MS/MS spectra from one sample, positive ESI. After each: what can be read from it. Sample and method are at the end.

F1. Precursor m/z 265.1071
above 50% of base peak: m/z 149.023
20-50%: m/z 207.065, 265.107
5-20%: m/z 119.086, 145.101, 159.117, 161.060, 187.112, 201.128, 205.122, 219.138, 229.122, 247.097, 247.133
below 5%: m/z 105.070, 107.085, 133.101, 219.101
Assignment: Composition C14H17O5+; not identified further. Eluted at 327 s.
Fragment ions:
- 105.070: C8H9+
- 107.085: C8H11+
- 119.086: C9H11+
- 133.101: C10H13+
- 145.101: C11H13+
- 149.023: C8H5O3+
- 159.117: C12H15+
- 161.060: C10H9O2+
- 187.112: C13H15O+ loss of CH2O4
- 207.065: C11H11O4+ loss of C3H6O
- 219.101: C13H15O3+ loss of CH2O2
- 247.097: C14H15O4+ loss of H2O
- 265.107: C14H17O5+ precursor

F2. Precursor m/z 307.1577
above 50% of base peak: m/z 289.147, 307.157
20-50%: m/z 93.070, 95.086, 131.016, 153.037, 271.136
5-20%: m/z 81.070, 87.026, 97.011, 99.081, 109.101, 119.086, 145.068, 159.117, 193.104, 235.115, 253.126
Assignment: Precursor ion composition C14H27O5S+; no structure assigned. Eluted at 311 s.
Fragment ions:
- 81.070: C6H9+
- 87.026: C4H7S+
- 93.070: C7H9+
- 95.086: C7H11+
- 97.011: C5H5S+
- 99.081: C6H11O+
- 109.101: C8H13+
- 119.086: C9H11+
- 131.016: C5H7O2S+
- 145.068: C7H13OS+
- 153.037: C8H9OS+
- 159.117: C12H15+
- 193.104: C12H17S+
- 235.115: C14H19OS+ loss of H8O4
- 253.126: C14H21O2S+ loss of 3 H2O
- 271.136: C14H23O3S+ loss of 2 H2O
- 289.147: C14H25O4S+ loss of H2O
- 307.157: C14H27O5S+ precursor

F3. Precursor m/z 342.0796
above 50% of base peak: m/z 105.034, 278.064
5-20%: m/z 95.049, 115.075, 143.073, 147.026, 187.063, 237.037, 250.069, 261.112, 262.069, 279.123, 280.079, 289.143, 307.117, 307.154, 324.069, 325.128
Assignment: Likely formula C18H15NO4S ([M+H]+, ion C18H16NO4S+). Eluted at 319 s.
Fragment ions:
- 95.049: C6H7O+
- 105.034: C7H5O+
- 147.026: C9H7S+
- 187.063: C11H9NO2+•
- 237.037: C15H9OS+
- 250.069: C16H12NS+ loss of C2H4O4
- 262.069: C17H12NS+ loss of CH4O4
- 278.064: C17H12NOS+ loss of CH2O2 + H2O
- 280.079: C17H14NOS+ loss of CH2O3
- 324.069: C18H14NO3S+ loss of H2O

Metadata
Source given for the study: environmental samples
Instrument: Q Exactive
Study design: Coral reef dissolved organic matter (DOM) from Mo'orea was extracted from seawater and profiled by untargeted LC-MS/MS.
Material: seawater DOM (PPL extract)
Method: Q Exactive LC-MS/MS, PPL extract
Setting: coral reef, Mo'orea
Project: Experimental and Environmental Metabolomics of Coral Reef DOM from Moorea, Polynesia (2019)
